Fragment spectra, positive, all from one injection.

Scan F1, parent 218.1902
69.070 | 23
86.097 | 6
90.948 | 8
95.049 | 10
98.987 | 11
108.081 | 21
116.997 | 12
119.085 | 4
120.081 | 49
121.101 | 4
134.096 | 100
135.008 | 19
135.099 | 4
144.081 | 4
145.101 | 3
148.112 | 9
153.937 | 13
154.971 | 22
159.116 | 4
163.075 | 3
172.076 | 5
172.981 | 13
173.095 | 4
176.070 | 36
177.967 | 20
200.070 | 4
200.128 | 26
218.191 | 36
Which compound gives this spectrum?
Likely formula C15H23N ([M+H]+, ion C15H24N+). RT 5.5 min.
Peaks:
69.070 = C5H9+
86.097 = C5H12N+
108.081 = C7H10N+
120.081 = C8H10N+ (loss of C7H14)
121.101 = C9H13+ (loss of C6H11N)
134.096 = C9H12N+ (loss of C6H12)
148.112 = C10H14N+ (loss of C5H10)
218.191 = precursor

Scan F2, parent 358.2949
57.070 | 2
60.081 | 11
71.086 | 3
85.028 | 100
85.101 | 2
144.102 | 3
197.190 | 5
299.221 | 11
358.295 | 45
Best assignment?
Fragments are those of a acylcarnitine. Mass fits CAR 13:0, C20H39NO4, as [M+H]+. RT 5.5 min.
Peaks:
60.081 = C3H10N+
85.028 = C4H5O2+
197.190 = C13H25O+
299.221 = C17H31O4+ (loss of C3H9N)
358.295 = precursor

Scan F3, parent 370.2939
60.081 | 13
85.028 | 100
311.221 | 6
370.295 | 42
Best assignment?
Lipid: CAR 14:1 (C21H39NO4, [M+H]+). RT 5.5 min.
Peaks:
60.081 = C3H10N+
85.028 = C4H5O2+
311.221 = C18H31O4+ (loss of C3H9N)
370.295 = precursor

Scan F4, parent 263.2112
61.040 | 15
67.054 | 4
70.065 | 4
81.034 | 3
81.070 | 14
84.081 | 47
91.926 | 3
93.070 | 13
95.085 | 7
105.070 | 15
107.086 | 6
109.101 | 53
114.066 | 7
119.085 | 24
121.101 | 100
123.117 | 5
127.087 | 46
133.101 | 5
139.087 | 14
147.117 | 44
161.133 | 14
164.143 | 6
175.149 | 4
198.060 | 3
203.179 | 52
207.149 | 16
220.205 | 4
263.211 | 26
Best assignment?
Composition C16H27N2O+; not identified further. RT 5.6 min.
Peaks:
70.065 = C4H8N+
81.070 = C6H9+
84.081 = C5H10N+
93.070 = C7H9+
95.085 = C7H11+
105.070 = C8H9+
107.086 = C8H11+
109.101 = C8H13+
119.085 = C9H11+
121.101 = C9H13+
123.117 = C9H15+
127.087 = C6H11N2O+
133.101 = C10H13+
139.087 = C7H11N2O+
147.117 = C11H15+
161.133 = C12H17+
164.143 = C11H18N+ (loss of C5H9NO)
203.179 = C15H23+ (loss of CH4N2O)
207.149 = C12H19N2O+ (loss of C4H8)
220.205 = C15H26N+ (loss of HNCO)
263.211 = precursor

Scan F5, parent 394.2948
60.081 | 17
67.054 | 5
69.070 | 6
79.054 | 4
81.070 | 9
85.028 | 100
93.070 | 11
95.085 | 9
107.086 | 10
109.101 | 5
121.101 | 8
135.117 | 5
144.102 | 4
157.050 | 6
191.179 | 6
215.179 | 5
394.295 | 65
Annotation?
Composition C23H40NO4+; not identified further. RT 5.6 min.
Peaks:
60.081 = C3H10N+
67.054 = C5H7+
69.070 = C5H9+
79.054 = C6H7+
81.070 = C6H9+
85.028 = C4H5O2+
93.070 = C7H9+
95.085 = C7H11+
107.086 = C8H11+
109.101 = C8H13+
121.101 = C9H13+
135.117 = C10H15+
144.102 = C7H14NO2+
157.050 = C7H9O4+
191.179 = C14H23+
215.179 = C16H23+
394.295 = precursor

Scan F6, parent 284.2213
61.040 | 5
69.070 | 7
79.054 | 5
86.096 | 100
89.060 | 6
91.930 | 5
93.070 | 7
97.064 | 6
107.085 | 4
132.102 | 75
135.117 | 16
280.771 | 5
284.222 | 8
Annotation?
Likely formula C16H29NO3 ([M+H]+, ion C16H30NO3+). Class: Carboxylic acids and derivatives. RT 5.7 min.
Peaks:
69.070 = C5H9+
79.054 = C6H7+
86.096 = C5H12N+
93.070 = C7H9+
97.064 = C6H9O+
107.085 = C8H11+
132.102 = C6H14NO2+
135.117 = C10H15+
284.222 = precursor

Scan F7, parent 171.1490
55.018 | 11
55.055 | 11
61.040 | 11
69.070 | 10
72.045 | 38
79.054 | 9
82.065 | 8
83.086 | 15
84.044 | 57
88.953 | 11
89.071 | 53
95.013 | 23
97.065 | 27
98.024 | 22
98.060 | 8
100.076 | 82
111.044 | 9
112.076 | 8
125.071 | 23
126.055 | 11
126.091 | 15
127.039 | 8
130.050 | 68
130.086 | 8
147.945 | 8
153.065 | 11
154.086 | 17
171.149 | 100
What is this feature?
Likely formula C9H18N2O ([M+H]+, ion C9H19N2O+). RT 5.7 min.
Peaks:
55.018 = C3H3O+
55.055 = C4H7+
69.070 = C5H9+
72.045 = C3H6NO+ (loss of C6H13N)
79.054 = C6H7+ (loss of C3H12N2O)
82.065 = C5H8N+ (loss of C4H11NO)
83.086 = C6H11+ (loss of C3H8N2O)
84.044 = C4H6NO+ (loss of C5H13N)
89.071 = C3H9N2O+ (loss of C6H10)
97.065 = C6H9O+ (loss of C3H10N2)
98.060 = C5H8NO+ (loss of C4H11N)
100.076 = C5H10NO+ (loss of C4H9N)
112.076 = C6H10NO+ (loss of C3H9N)
126.091 = C7H12NO+ (loss of C2H7N)
171.149 = precursor
Possible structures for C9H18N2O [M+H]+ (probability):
3-Cyclohexyl-1,1-dimethylurea, CN(C)C(=O)NC1CCCCC1, p=12%
not listed, p=88%

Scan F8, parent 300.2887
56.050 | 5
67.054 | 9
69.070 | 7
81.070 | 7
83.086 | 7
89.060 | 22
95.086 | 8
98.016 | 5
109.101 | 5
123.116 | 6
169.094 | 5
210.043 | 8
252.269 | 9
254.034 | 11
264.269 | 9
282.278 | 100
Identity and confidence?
Likely formula C18H37NO2 ([M+H]+, ion C18H38NO2+). Class: Organooxygen compounds. RT 5.8 min.
Peaks:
56.050 = C3H6N+
67.054 = C5H7+
69.070 = C5H9+
81.070 = C6H9+
83.086 = C6H11+
95.086 = C7H11+
109.101 = C8H13+
123.116 = C9H15+
252.269 = C17H34N+ (loss of CH4O2)
264.269 = C18H34N+ (loss of 2 H2O)
282.278 = C18H36NO+ (loss of H2O)
Possible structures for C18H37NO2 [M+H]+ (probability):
6-dodecyl-2-(hydroxymethyl)piperidin-3-ol, CCCCCCCCCCCCC1CCC(O)C(CO)N1, p=8%
1-[(2S,3R)-3-(hydroxymethyl)aziridin-2-yl]pentadecan-1-ol, CCCCCCCCCCCCCCC(O)C1NC1CO, p=4%
5-hydroxy,3E-sphingosine, CCCCCCCCCCCCCC(O)C=CC(N)CO, p=3%
not listed, p=85%

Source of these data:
Species: Homo sapiens
Acquired on: Q Exactive
Preparation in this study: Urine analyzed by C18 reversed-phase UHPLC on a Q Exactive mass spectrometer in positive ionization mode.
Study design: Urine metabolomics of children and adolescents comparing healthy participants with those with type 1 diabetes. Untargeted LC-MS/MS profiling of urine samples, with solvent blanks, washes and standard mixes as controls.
Method: C18 RP-UHPLC positive mode, Q Exactive
Clinical group: type 1 diabetes
Material: urine
Study: SEED Grants - - Urine
MassIVE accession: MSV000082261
